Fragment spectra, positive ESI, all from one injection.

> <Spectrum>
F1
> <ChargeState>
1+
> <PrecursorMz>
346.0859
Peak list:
<346.086, 100> (C16H16N3O4S+ precursor)
<328.075, 21> (C16H14N3O3S+)
<180.036, 20> (C8H8N2OS+•)
<149.071, 12> (C8H9N2O+)
<181.044, 12> (C8H9N2OS+)
<154.086, 8> (C8H12NO2+)
<198.023, 6> (C8H8NO3S+)
<329.078, 6>
<166.050, 5> (C8H8NO3+)
<163.039, 5> (C9H7O3+)
-> Likely formula C16H15N3O4S ([M+H]+, ion C16H16N3O4S+). Likely class: Benzimidazoles. Confidence 0.93. Elutes at 184 s.
Chance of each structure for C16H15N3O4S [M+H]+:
  12% COc1ccc2nc(SCc3[nH]cc(C(=O)O)c(=O)c3C)[nH]c2c1 (in silico)
  5% COc1ccc2nc(SCc3[nH]cc(C)c(=O)c3C(=O)O)[nH]c2c1 (in silico)
  83% other

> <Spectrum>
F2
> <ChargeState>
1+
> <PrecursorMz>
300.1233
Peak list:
<163.039, 100> (C9H7O3+)
<121.065, 34> (C8H9O+)
<300.123, 17> (C17H18NO4+ precursor)
<180.102, 16>
<255.113, 10>
<89.060, 9>
<164.043, 8>
<138.092, 6> (C8H12NO+)
<122.060, 5>
<250.039, 4>
-> Formula C17H17NO4, ion [M+H]+. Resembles n-trans-caffeoyltyramine (O=C(C=Cc1ccc(O)c(O)c1)NCCc1ccc(O)cc1) but not peak for peak; possibly an isomer. Compound class: Phenylpropanoids and polyketides / Cinnamic acids and derivatives. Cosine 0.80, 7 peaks. Elutes at 185 s.

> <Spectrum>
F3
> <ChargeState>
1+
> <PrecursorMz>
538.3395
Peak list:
<148.061, 100> (C5H10NO4+)
<130.050, 34> (C5H8NO3+)
<148.004, 33>
<84.045, 27> (C4H6NO+)
<102.055, 19> (C4H8NO2+)
<70.065, 6> (C4H8N+)
<355.263, 5> (C24H35O2+)
<120.081, 5> (C8H10N+)
<149.064, 5>
<325.116, 5>
-> Likely formula C29H47NO8 ([M+H]+, ion C29H48NO8+). Likely class: Steroids and steroid derivatives. Confidence 0.92. Elutes at 195 s.

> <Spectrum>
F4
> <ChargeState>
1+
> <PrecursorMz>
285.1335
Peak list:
<207.102, 100> (C12H15O3+)
<147.044, 77> (C9H7O2+)
<249.112, 41> (C14H17O4+)
<121.065, 37> (C8H9O+)
<167.071, 30> (C9H11O3+)
<165.055, 28> (C9H9O3+)
<211.061, 21> (C10H11O5+)
<267.123, 17> (C14H19O5+)
<153.055, 16> (C8H9O3+)
<208.105, 16>
-> Likely formula C14H20O6 ([M+H]+, ion C14H21O6+). Confidence 0.98. Elutes at 197 s.
Chance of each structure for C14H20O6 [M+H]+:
  30% Cc1c(CCCC(C)O)oc(CCC(=O)O)c1C(=O)O
  4% CCC(O)CCc1oc(CCC(=O)O)c(C(=O)O)c1C (in silico)
  66% other

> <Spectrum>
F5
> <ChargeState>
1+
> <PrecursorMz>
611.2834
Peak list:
<365.147, 100>
<366.151, 21>
<202.084, 20> (C10H13NNaO2+)
<321.157, 19>
<311.137, 8>
<325.152, 7>
<313.152, 6>
<323.137, 6>
<190.084, 5> (C9H13NNaO2+)
<611.284, 4> (C33H40N4NaO6+ precursor)
-> Likely formula C33H40N4O6 ([M+Na]+, ion C33H40N4NaO6+). Likely class: Tetrapyrroles and derivatives. Confidence 0.97. Elutes at 205 s.
Chance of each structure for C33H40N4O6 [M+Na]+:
  46% C=CC1=C(C)C(Cc2[nH]c(Cc3[nH]c(CC4NC(=O)C(C)=C4C=C)c(C)c3CCC(=O)O)c(CCC(=O)O)c2C)NC1=O
  4% C=CC1=C(C)C(Cc2[nH]c(Cc3[nH]c(CC4NC(=O)C(C=C)=C4C)c(C)c3CCC(=O)O)c(CCC(=O)O)c2C)NC1=O (in silico)
  50% other

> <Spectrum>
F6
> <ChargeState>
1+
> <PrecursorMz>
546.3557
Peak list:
<156.077, 100> (C6H10N3O2+)
<110.072, 68> (C5H8N3+)
<546.356, 24> (C30H48N3O6+ precursor)
<157.080, 8>
<510.334, 8> (C30H44N3O4+)
<91.891, 4>
<492.321, 4> (C30H42N3O3+)
<319.241, 4>
<528.346, 4>
<95.060, 4>
-> Likely formula C30H47N3O6 ([M+H]+, ion C30H48N3O6+). Likely class: Steroids and steroid derivatives. Confidence 0.98. Elutes at 210 s.
Chance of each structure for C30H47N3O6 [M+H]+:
  14% His-CA, CC(CCC(=O)NC(Cc1cnc[nH]1)C(=O)O)C1CCC2C3C(O)CC4CC(O)CCC4(C)C3CC(O)C12C
  8% His-bMCA, CC(CCC(=O)NC(Cc1cnc[nH]1)C(=O)O)C1CCC2C3C(O)C(O)C4CC(O)CCC4(C)C3CCC12C (in silico)
  78% other

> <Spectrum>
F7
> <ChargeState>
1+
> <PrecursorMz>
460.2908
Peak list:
<130.050, 100> (C5H8NO3+)
<148.061, 56> (C5H10NO4+)
<84.045, 44> (C4H6NO+)
<102.055, 15> (C4H8NO2+)
<277.216, 13> (C18H29O2+)
<81.070, 8> (C6H9+)
<95.085, 8> (C7H11+)
<93.070, 7> (C7H9+)
<67.055, 7> (C5H7+)
<131.054, 6>
-> Likely formula C23H41NO8 ([M+H]+, ion C23H42NO8+). Likely class: Carboxylic acids and derivatives. Confidence 0.94. Elutes at 211 s.

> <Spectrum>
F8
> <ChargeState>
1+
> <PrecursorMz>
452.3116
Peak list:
<452.312, 100> (C24H42N3O5+ precursor)
<110.071, 91> (C5H8N3+)
<156.077, 42> (C6H10N3O2+)
<406.307, 21> (C23H40N3O3+)
<95.060, 13> (C5H7N2+)
<112.087, 8> (C5H10N3+)
<81.070, 6> (C6H9+)
<83.061, 5> (C4H7N2+)
<111.075, 4>
<407.312, 4>
-> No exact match. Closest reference: FA 18:2 amide of histidine ([M+H]+ 418.3064), shifted by +34.0055 (+H2O2). Likely C24H41N3O5, observed as [M+H]+. Suggests two hydroxyls across a double bond. The formula is firmer than the structure. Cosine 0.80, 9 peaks. Elutes at 212 s.

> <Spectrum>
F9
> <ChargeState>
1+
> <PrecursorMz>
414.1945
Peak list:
<151.076, 100> (C9H11O2+)
<126.022, 43> (C2H8NO3S+)
<288.123, 22>
<191.107, 22> (C12H15O2+)
<152.079, 10>
<289.128, 9>
<264.126, 8> (C11H22NO4S+)
<289.180, 8> (C18H25O3+)
<271.169, 7> (C18H23O2+)
<276.127, 7> (C12H22NO4S+)
-> Likely formula C20H31NO6S ([M+H]+, ion C20H32NO6S+). Likely class: Benzopyrans. Confidence 0.93. Elutes at 216 s.
Chance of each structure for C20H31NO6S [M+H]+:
  23% Cc1c(O)cc2c(c1C)OC(C)(CCCC(C)C(=O)NCCS(=O)(=O)O)CC2 (in silico)
  77% other

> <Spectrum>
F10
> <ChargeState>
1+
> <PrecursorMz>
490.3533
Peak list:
<273.221, 100> (C19H29O+)
<135.081, 77> (C9H11O+)
<412.321, 76> (C27H42NO2+)
<147.080, 44> (C10H11O+)
<255.211, 42> (C19H27+)
<161.133, 42> (C12H17+)
<149.096, 35> (C10H13O+)
<274.225, 33>
<443.316, 31> (C28H43O4+)
<413.324, 30>
-> Ion formula C29H48NO5+; adduct and structure open. Likely class: Steroids and steroid derivatives. Confidence 0.97. Elutes at 218 s.

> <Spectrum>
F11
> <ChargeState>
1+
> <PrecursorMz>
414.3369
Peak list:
<414.337, 100> (C27H44NO2+ precursor)
<95.086, 27> (C7H11+)
<81.070, 24> (C6H9+)
<93.070, 22> (C7H9+)
<133.101, 20> (C10H13+)
<325.217, 20>
<345.206, 18>
<343.227, 18>
<112.076, 18> (C6H10NO+)
<119.086, 17> (C9H11+)
-> Ion formula C27H44NO2+; adduct and structure open. Confidence 0.97. Elutes at 221 s.

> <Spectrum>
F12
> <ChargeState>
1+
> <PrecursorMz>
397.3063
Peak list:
<70.065, 100> (C4H8N+)
<272.128, 74>
<361.285, 61> (C22H37N2O2+)
<379.296, 24> (C22H39N2O3+)
<72.081, 22> (C4H10N+)
<58.066, 19> (C3H8N+)
<95.085, 19> (C7H11+)
<81.070, 18> (C6H9+)
<362.289, 17>
<133.102, 16> (C10H13+)
-> Ion formula C22H41N2O4+; adduct and structure open. Confidence 0.91. Elutes at 222 s.

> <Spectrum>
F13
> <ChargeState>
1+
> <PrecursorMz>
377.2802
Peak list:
<72.081, 100> (C4H10N+)
<377.280, 83> (C22H37N2O3+ precursor)
<359.269, 67> (C22H35N2O2+)
<107.086, 33> (C8H11+)
<305.175, 30>
<342.243, 29> (C22H32NO2+)
<297.207, 28>
<93.070, 27> (C7H9+)
<95.086, 26> (C7H11+)
<81.070, 25> (C6H9+)
-> Likely formula C22H36N2O3 ([M+H]+, ion C22H37N2O3+). Confidence 0.70. Elutes at 226 s.

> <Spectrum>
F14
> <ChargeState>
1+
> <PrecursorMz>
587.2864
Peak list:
<464.218, 100> (C26H30N3O5+)
<465.225, 84> (C26H31N3O5+•)
<348.207, 72> (C22H26N3O+)
<346.192, 58> (C22H24N3O+)
<299.139, 35> (C17H19N2O3+)
<333.184, 34> (C21H23N3O+•)
<406.212, 33> (C24H28N3O3+)
<392.197, 28> (C23H26N3O3+)
<421.236, 27>
<466.230, 25>
-> Likely formula C33H38N4O6 ([M+H]+, ion C33H39N4O6+). Likely class: Tetrapyrroles and derivatives. Confidence 0.98. Elutes at 227 s.
Chance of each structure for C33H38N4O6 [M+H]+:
  22% C=CC1=C(C)C(Cc2[nH]c(C=c3[nH]c(=CC4=NC(=O)C(C)C4=CC)c(C)c3CCC(=O)O)c(CCC(=O)O)c2C)NC1=O
  78% other

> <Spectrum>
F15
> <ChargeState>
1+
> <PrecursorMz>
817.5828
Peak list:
<355.263, 100> (C24H35O2+)
<356.267, 25>
<373.274, 24> (C24H37O3+)
<337.253, 8> (C24H33O+)
<374.277, 7>
<241.086, 5> (C15H13O3+)
<241.196, 4> (C18H25+)
<213.164, 4> (C16H21+)
<159.117, 4>
<319.243, 3>
-> Ion formula C48H81O10+; adduct and structure open. Likely class: Steroids and steroid derivatives. Confidence 1.00. Elutes at 227 s.
Chance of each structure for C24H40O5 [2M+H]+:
  30% Muricholic acid, CC(CCC(=O)O)C1CCC2C3C(O)C(O)C4CC(O)CCC4(C)C3CCC12C
  70% other

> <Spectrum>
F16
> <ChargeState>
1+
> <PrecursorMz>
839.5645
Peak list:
<431.277, 100> (C24H40NaO5+)
<430.265, 44>
<429.261, 31> (C24H38NaO5+)
<432.279, 20>
<433.286, 2>
<629.376, 2>
<335.133, 2>
<230.982, 2>
<350.402, 2>
<221.034, 2>
-> Ion formula C48H80NaO10+; adduct and structure open. Likely class: Steroids and steroid derivatives. Confidence 1.00. Elutes at 228 s.

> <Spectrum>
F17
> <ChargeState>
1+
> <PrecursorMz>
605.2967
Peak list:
<180.102, 100> (C10H14NO2+)
<299.139, 28> (C17H19N2O3+)
<303.171, 27> (C17H23N2O3+)
<480.212, 10> (C26H30N3O6+)
<181.106, 10>
<124.076, 10> (C7H10NO+)
<285.124, 10> (C16H17N2O3+)
<301.155, 10> (C17H21N2O3+)
<301.119, 9> (C16H17N2O4+)
<305.150, 8> (C16H21N2O4+)
-> Likely formula C33H40N4O7 ([M+H]+, ion C33H41N4O7+). Likely class: Tetrapyrroles and derivatives. Confidence 0.95. Elutes at 228 s.

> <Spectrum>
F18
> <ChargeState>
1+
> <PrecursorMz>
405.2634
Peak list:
<351.232, 100> (C24H31O2+)
<369.242, 70> (C24H33O3+)
<323.237, 49> (C23H31O+)
<305.226, 38> (C23H29+)
<352.235, 29>
<387.253, 27> (C24H35O4+)
<333.222, 17> (C24H29O+)
<370.246, 17>
<243.138, 17> (C16H19O2+)
<195.117, 17> (C15H15+)
-> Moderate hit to 3a-7,12-diketo-cholanic-acid, CC(CCC(=O)O)C1CCC2C3C(=O)CC4CC(O)CCC4(C)C3CC(=O)C12C; C24H36O5 as [M+H]+. The formula is firmer than the structure. Class: Lipids and lipid-like molecules > Steroids and steroid derivatives. Elutes at 232 s.

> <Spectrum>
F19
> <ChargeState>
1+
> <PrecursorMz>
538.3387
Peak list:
<148.061, 100> (C5H10NO4+)
<337.253, 58>
<484.306, 47> (C29H42NO5+)
<130.050, 43> (C5H8NO3+)
<319.242, 30>
<209.133, 25> (C16H17+)
<227.143, 20> (C16H19O+)
<102.055, 17> (C4H8NO2+)
<485.309, 15>
<84.045, 13> (C4H6NO+)
-> C29H47NO8, [M+H]+: Glu-CA or an isomer (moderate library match). CC(CCC(=O)NC(CCC(=O)O)C(=O)O)C1CCC2C3C(O)CC4CC(O)CCC4(C)C3CC(O)C12C Could also be Glu-aMCA (CC(CCC(=O)NC(CCC(=O)O)C(=O)O)C1CCC2C3C(O)C(O)C4CC(O)CCC4(C)C3CCC12C). Elutes at 233 s.

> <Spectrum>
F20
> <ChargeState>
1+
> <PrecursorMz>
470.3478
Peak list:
<381.279, 100> (C26H37O2+)
<399.290, 40> (C26H39O3+)
<382.282, 34>
<245.154, 20> (C16H21O2+)
<417.300, 15> (C26H41O4+)
<288.147, 13>
<400.293, 12>
<145.102, 12> (C11H13+)
<133.101, 12> (C10H13+)
<363.268, 11>
-> Likely formula C26H44O6 ([M+NH4]+, ion C26H48NO6+). Likely class: Steroids and steroid derivatives. Confidence 0.93. Elutes at 235 s.
Chance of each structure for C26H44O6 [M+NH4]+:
  11% CCC1C(O)C2C(CC(O)C3(C)C2CC(O)C3C(C)CCC(=O)O)C2(C)CCC(O)CC12
  5% CCC1C(O)C2C(C(O)C(O)C3(C)C(C(C)CCC(=O)O)CCC23)C2(C)CCC(O)CC12 (in silico)
  4% CCC1C(O)C2C(CC(O)C3(C)C(CCC(CO)C(=O)O)CCC23)C2(C)CCC(O)CC12
  80% other

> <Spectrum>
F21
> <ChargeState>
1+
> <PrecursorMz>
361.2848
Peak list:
<72.081, 100> (C4H10N+)
<361.285, 97> (C22H37N2O2+ precursor)
<344.259, 75> (C22H34NO2+)
<273.185, 42> (C18H25O2+)
<81.070, 33> (C6H9+)
<301.155, 31>
<67.055, 26> (C5H7+)
<307.190, 25>
<290.211, 24> (C18H28NO2+)
<175.112, 24> (C12H15O+)
-> Ion formula C22H37N2O2+; adduct and structure open. Confidence 0.92. Elutes at 237 s.

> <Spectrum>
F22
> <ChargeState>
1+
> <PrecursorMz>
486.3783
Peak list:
<415.321, 100> (C27H43O3+)
<397.310, 63> (C27H41O2+)
<433.332, 62> (C27H45O4+)
<81.070, 51> (C6H9+)
<95.085, 42> (C7H11+)
<159.102, 36> (C8H15O3+)
<107.086, 34> (C8H11+)
<416.325, 28>
<147.117, 27> (C11H15+)
<253.195, 27> (C19H25+)
-> Best ion formula, uncertain: C27H52NO6+. Confidence 0.80. Elutes at 238 s.

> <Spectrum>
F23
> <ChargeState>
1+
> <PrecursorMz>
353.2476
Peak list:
<353.248, 100> (C24H33O2+ precursor)
<243.138, 37> (C16H19O2+)
<307.242, 30> (C23H31+)
<335.237, 24> (C24H31O+)
<271.169, 23> (C18H23O2+)
<235.148, 20> (C18H19+)
<253.159, 15> (C18H21O+)
<145.102, 12> (C11H13+)
<317.227, 10> (C24H29+)
<197.133, 10> (C15H17+)
-> Ion formula C24H33O2+; adduct and structure open. Likely class: Steroids and steroid derivatives. Possibly formed in the source. Confidence 1.00. Elutes at 244 s.

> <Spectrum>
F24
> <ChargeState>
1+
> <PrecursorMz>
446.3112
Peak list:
<130.050, 100> (C5H8NO3+)
<148.061, 63> (C5H10NO4+)
<84.045, 32> (C4H6NO+)
<102.055, 18> (C4H8NO2+)
<131.053, 5>
<95.086, 4> (C7H11+)
<299.258, 4> (C18H35O3+)
<81.070, 4> (C6H9+)
<149.064, 3>
<83.086, 3>
-> Likely formula C23H43NO7 ([M+H]+, ion C23H44NO7+). Likely class: Carboxylic acids and derivatives. Confidence 0.99. Elutes at 252 s.
Chance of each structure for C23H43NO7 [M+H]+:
  6% CCCCCCCCC(O)C(O)CCCCCCCC(=O)NC(CCC(=O)O)C(=O)O (in silico)
  5% O=C(O)CCC(NC(=O)CC(O)CCCCCCCCCCCCCCCO)C(=O)O (in silico)
  5% CCCCCC(OC(=O)CCC(N)C(=O)O)C(O)CCCCCCCCCCC(=O)O
  84% other

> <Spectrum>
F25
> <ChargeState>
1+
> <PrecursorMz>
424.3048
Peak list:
<353.247, 100> (C24H33O2+)
<371.258, 65> (C24H35O3+)
<131.118, 30>
<335.237, 29> (C24H31O+)
<81.070, 27> (C6H9+)
<114.091, 27>
<95.086, 26> (C7H11+)
<257.190, 23>
<389.270, 21> (C24H37O4+)
<405.311, 18>
-> Ion formula C24H42NO5+; adduct and structure open. Likely class: Steroids and steroid derivatives. Confidence 0.95. Elutes at 253 s.

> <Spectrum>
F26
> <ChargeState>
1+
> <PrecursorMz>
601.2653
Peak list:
<299.139, 100> (C17H19N2O3+)
<300.143, 19>
<285.123, 16> (C16H17N2O3+)
<303.134, 13> (C16H19N2O4+)
<166.086, 8> (C9H12NO2+)
<287.139, 7> (C16H19N2O3+)
<243.113, 5> (C14H15N2O2+)
<271.144, 5> (C16H19N2O2+)
<301.156, 4>
<286.127, 2>
-> Ion formula C33H37N4O7+; adduct and structure open. Likely class: Tetrapyrroles and derivatives. Confidence 0.95. Elutes at 253 s.

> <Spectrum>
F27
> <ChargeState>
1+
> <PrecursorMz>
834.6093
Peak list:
<355.263, 100> (C24H35O2+)
<373.274, 67> (C24H37O3+)
<356.267, 23>
<374.277, 14>
<426.322, 11> (C24H44NO5+)
<337.253, 6> (C24H33O+)
<213.164, 5> (C16H21+)
<391.285, 4> (C24H39O4+)
<319.242, 4>
<245.154, 4>
-> Ion formula C48H84NO10+; adduct and structure open. Confidence 0.95. Elutes at 259 s.

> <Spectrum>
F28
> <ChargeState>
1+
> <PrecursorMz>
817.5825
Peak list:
<355.263, 100> (C24H35O2+)
<373.274, 44> (C24H37O3+)
<356.267, 23>
<374.277, 12>
<337.253, 6> (C24H33O+)
<213.164, 6> (C16H21+)
<319.242, 5> (C24H31+)
<245.154, 4> (C16H21O2+)
<159.117, 3>
<145.102, 3>
-> Ion formula C48H81O10+; adduct and structure open. Likely class: Steroids and steroid derivatives. Confidence 1.00. Elutes at 259 s.
Chance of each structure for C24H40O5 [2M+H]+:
  30% cholic acid, CC(CCC(=O)O)C1CCC2C3C(O)CC4CC(O)CCC4(C)C3CC(O)C12C
  70% other

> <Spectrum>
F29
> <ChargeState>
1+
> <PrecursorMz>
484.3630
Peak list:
<413.305, 100> (C27H41O3+)
<431.315, 38> (C27H43O4+)
<414.309, 25>
<145.101, 14> (C11H13+)
<159.117, 13> (C12H15+)
<95.086, 11> (C7H11+)
<133.101, 11> (C10H13+)
<213.164, 10> (C16H21+)
<432.318, 9>
<107.086, 9> (C8H11+)
-> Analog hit: trihydroxycholestanoic acid | CC(CCCC(C)C1CCC2C3C(O)CC4CC(O)CCC4(C)C3CC(O)C12C)C(=O)O | [M+NH4]+ | delta +15.9949 | +O. Formula C27H46O6, [M+NH4]+. Most simply an extra oxygen (hydroxylated or oxidized form), position undetermined. The formula is firmer than the structure. Elutes at 271 s.

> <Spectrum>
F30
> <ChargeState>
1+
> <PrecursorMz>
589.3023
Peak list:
<180.102, 100> (C10H14NO2+)
<301.155, 72> (C17H21N2O3+)
<343.165, 13> (C19H23N2O4+)
<302.158, 12>
<122.060, 11> (C7H8NO+)
<181.105, 9>
<344.172, 8>
<303.171, 7> (C17H23N2O3+)
<466.234, 7> (C26H32N3O5+)
<164.071, 4> (C9H10NO2+)
-> Likely formula C33H40N4O6 ([M+H]+, ion C33H41N4O6+). Likely class: Tetrapyrroles and derivatives. Confidence 0.98. Elutes at 272 s.
Chance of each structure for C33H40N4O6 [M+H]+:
  40% C=CC1=C(C)C(Cc2[nH]c(Cc3[nH]c(CC4NC(=O)C(C)=C4C=C)c(C)c3CCC(=O)O)c(CCC(=O)O)c2C)NC1=O
  3% C=CC1=C(C)C(Cc2[nH]c(Cc3[nH]c(CC4NC(=O)C(C=C)=C4C)c(C)c3CCC(=O)O)c(CCC(=O)O)c2C)NC1=O (in silico)
  57% other

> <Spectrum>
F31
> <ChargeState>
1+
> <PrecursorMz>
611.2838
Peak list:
<202.084, 100> (C10H13NNaO2+)
<311.137, 85>
<323.137, 32>
<313.153, 22> (C16H22N2NaO3+)
<267.113, 15> (C16H15N2O2+)
<190.084, 11> (C9H13NNaO2+)
<188.069, 9> (C9H11NNaO2+)
<312.139, 8>
<144.043, 7> (C7H7NNaO+)
<325.153, 7> (C17H22N2NaO3+)
-> Likely formula C33H40N4O6 ([M+Na]+, ion C33H40N4NaO6+). Likely class: Tetrapyrroles and derivatives. Confidence 0.92. Elutes at 272 s.
Chance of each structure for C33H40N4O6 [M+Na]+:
  48% C=CC1=C(C)C(Cc2[nH]c(Cc3[nH]c(CC4NC(=O)C(C)=C4C=C)c(C)c3CCC(=O)O)c(CCC(=O)O)c2C)NC1=O
  7% C=CC1=C(C)C(Cc2[nH]c(Cc3[nH]c(CC4NC(=O)C(C=C)=C4C)c(C)c3CCC(=O)O)c(CCC(=O)O)c2C)NC1=O (in silico)
  45% other

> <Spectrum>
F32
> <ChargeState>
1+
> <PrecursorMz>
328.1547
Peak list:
<112.076, 100> (C6H10NO+)
<243.065, 50> (C14H11O4+)
<185.060, 36> (C12H9O2+)
<201.055, 35> (C12H9O3+)
<69.070, 29> (C5H9+)
<215.071, 26> (C13H11O3+)
<86.097, 21> (C5H12N+)
<328.154, 18> (C19H22NO4+ precursor)
<264.873, 17>
<213.055, 15> (C13H9O3+)
-> Likely formula C19H21NO4 ([M+H]+, ion C19H22NO4+). Likely class: Benzodioxoles. Confidence 0.96. Elutes at 273 s.

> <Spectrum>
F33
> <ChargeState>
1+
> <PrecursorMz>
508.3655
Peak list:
<454.332, 100> (C29H44NO3+)
<81.070, 58> (C6H9+)
<379.300, 57> (C27H39O+)
<95.086, 55> (C7H11+)
<253.195, 49> (C19H25+)
<145.101, 47> (C11H13+)
<159.117, 43> (C12H15+)
<107.086, 41> (C8H11+)
<109.101, 36> (C8H13+)
<97.101, 35>
-> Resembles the [M+H]+ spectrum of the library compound (CC(CCCNCC(=O)O)C1CCC2C3C(O)CC4CC(O)CCC4(C)C3CC(O)C12C, m/z 452.3370); the precursor differs by +C3H4O. Ion C29H50NO6+, neutral C29H49NO6. The formula is firmer than the structure. Elutes at 273 s.

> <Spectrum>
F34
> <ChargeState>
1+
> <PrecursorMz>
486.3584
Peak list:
<273.221, 100> (C19H29O+)
<161.132, 81> (C12H17+)
<255.211, 42> (C19H27+)
<81.070, 24> (C6H9+)
<274.225, 23>
<156.102, 23> (C8H14NO2+)
<95.086, 20> (C7H11+)
<159.117, 18> (C12H15+)
<486.358, 17> (C30H48NO4+ precursor)
<135.117, 17> (C10H15+)
-> Ion formula C30H48NO4+; adduct and structure open. Likely class: Steroids and steroid derivatives. Confidence 0.99. Elutes at 275 s.

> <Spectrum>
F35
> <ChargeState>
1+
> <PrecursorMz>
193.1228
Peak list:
<137.060, 100> (C8H9O2+)
<147.117, 71> (C11H15+)
<93.070, 43> (C7H9+)
<91.054, 37> (C7H7+)
<105.070, 24> (C8H9+)
<175.112, 23> (C12H15O+)
<193.123, 19> (C12H17O2+ precursor)
<119.086, 10> (C9H11+)
<138.063, 9>
<148.120, 9>
-> Ion formula C12H17O2+; adduct and structure open. Confidence 0.99. Elutes at 276 s.

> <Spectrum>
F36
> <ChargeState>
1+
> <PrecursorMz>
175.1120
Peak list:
<175.112, 100> (C12H15O+ precursor)
<147.117, 91> (C11H15+)
<105.070, 70> (C8H9+)
<91.054, 50> (C7H7+)
<119.086, 44> (C9H11+)
<87.044, 16>
<129.070, 16> (C10H9+)
<55.055, 14> (C4H7+)
<81.070, 13> (C6H9+)
<133.065, 12> (C9H9O+)
-> Ion formula C12H15O+; adduct and structure open. Confidence 1.00. Elutes at 278 s.

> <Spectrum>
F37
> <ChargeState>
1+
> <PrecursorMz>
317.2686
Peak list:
<97.101, 100> (C7H13+)
<69.070, 93> (C5H9+)
<83.086, 92> (C6H11+)
<263.237, 63> (C18H31O+)
<111.117, 61> (C8H15+)
<245.226, 57> (C18H29+)
<81.070, 51> (C6H9+)
<95.086, 48> (C7H11+)
<109.101, 43> (C8H13+)
<57.070, 30> (C4H9+)
-> Likely formula C18H36O4 ([M+H]+, ion C18H37O4+). Likely class: Fatty Acyls. Confidence 0.97. Elutes at 279 s.

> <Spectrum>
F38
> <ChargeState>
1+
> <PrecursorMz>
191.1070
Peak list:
<145.101, 100> (C11H13+)
<173.096, 28> (C12H13O+)
<91.054, 20> (C7H7+ benzyl/tropylium)
<135.044, 17> (C8H7O2+ from *C1OC(=O)c2ccccc21)
<146.105, 12>
<131.049, 8> (C9H7O+)
<117.070, 7> (C9H9+)
<137.060, 7>
<191.107, 6> (C12H15O2+ precursor)
<147.117, 5>
-> [M+H]+, C12H14O2, CCCCC1OC(=O)c2ccccc21, Butylphthalide [level 2]. Class: Organoheterocyclic compounds > Benzofurans. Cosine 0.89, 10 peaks. Elutes at 281 s.

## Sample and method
Sample origin: Homo sapiens
Mass spectrometer: Q Exactive
Study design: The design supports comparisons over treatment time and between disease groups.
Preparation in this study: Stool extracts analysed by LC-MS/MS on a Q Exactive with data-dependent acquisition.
Material: feces
Clinical group: Crohn's disease
Time: week 2
Project: Untargeted Metabolomics Samples UCSD
